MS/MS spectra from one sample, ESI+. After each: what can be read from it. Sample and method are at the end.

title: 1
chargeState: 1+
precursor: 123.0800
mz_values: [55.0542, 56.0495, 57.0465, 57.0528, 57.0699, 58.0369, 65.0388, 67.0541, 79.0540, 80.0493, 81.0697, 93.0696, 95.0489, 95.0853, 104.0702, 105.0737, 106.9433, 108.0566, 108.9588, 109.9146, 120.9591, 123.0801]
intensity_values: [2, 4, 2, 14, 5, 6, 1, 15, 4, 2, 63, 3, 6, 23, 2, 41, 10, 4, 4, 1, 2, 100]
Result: Ion C8H11O+, likely [M+H]+ of C8H10O; structure open. Class: Phenols. It comes off at 16.0 min.
Structure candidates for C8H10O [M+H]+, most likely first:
  3,4-Xylenol, Cc1ccc(O)cc1C (0.06)
  2-Methylbenzyl alcohol, Cc1ccccc1CO (0.04)
  2,4-dimethylphenol, Cc1ccc(O)c(C)c1 (0.04)
  4-Ethylphenol, CCc1ccc(O)cc1 (0.04)
  2,6-Xylenol, Cc1cccc(C)c1O (0.04)
  other (0.78)
Peaks:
  123.0801: precursor
  95.0853: C7H11+ (CO lost)
  95.0489: C6H7O+ (C2H4 lost)
  93.0696: C7H9+ (CH2O lost)
  81.0697: C6H9+ (C2H2O lost)
  79.0540: C6H7+ (C2H4O lost)
  67.0541: C5H7+ (C3H4O lost)
  57.0699: C4H9+ (C4H2O lost)

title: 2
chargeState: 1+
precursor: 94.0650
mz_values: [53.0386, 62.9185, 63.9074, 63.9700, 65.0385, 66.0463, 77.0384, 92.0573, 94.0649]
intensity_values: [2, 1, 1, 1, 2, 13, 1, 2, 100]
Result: Composition C6H8N+; not identified further. It comes off at 16.0 min.
Peaks:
  94.0649: precursor
  77.0384: C6H5+ (NH3 lost)
  65.0385: C5H5+ (CH3N lost)
  53.0386: C4H5+ (C2H3N lost)

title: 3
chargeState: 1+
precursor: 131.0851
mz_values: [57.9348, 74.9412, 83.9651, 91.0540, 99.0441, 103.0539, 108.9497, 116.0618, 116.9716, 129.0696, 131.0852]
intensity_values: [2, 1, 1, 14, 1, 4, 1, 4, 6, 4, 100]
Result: Composition C10H11+; not identified further. It comes off at 16.0 min.
Peaks:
  131.0852: precursor
  116.0618: C9H8+•
  103.0539: C8H7+ (C2H4 lost)
  91.0540: C7H7+ (C3H4 lost)

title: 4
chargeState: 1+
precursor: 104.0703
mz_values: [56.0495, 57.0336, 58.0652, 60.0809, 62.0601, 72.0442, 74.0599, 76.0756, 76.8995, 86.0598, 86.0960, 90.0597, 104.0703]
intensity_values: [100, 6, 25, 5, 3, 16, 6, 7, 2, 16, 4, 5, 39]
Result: Ion C4H10NO2+, likely [M+H]+ of C4H9NO2; structure open. It comes off at 16.0 min.
Peaks:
  104.0703: precursor
  86.0598: C4H8NO+ (H2O lost)
  76.0756: C3H10NO+ (CO lost)
  74.0599: C3H8NO+ (CH2O lost)
  72.0442: C3H6NO+ (CH4O lost)
  60.0809: C3H10N+ (CO2 lost)
  58.0652: C3H8N+ (CH2O2 lost)
  57.0336: C3H5O+ (CH5NO lost)
  56.0495: C3H6N+ (CH4O2 lost)

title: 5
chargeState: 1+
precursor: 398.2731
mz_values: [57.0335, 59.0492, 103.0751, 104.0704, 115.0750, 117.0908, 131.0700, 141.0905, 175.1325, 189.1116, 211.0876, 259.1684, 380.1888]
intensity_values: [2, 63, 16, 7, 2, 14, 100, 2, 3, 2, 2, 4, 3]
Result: Ion C18H40NO8+, likely [M+NH4]+ of C18H36O8; structure open. Class: Organooxygen compounds. It comes off at 16.0 min.
Structure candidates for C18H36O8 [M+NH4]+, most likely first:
  CC(O)COC(C)COC(C)COC(C)COC(C)COC(C)C(=O)O (in silico) (0.20)
  CC(O)COC(C)COC(C)COC(C)C(=O)OC(C)COC(C)CO (0.03)
  other (0.77)
Peaks:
  131.0700: C6H11O3+
  117.0908: C6H13O2+
  103.0751: C5H11O2+
  59.0492: C3H7O+

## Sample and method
Acquired on: Q Exactive HF
Study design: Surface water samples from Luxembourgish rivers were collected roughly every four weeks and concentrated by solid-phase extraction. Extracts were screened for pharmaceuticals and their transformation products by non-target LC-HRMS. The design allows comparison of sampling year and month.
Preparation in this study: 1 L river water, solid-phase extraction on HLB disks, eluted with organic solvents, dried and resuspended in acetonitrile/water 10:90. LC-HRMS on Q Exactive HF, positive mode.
This injection: extract: solid-phase extraction (HLB disk), acetonitrile/water 10:90; setting: river, Luxembourg monitoring; method: LC-HRMS Q Exactive HF, positive mode; material: river surface water
Title: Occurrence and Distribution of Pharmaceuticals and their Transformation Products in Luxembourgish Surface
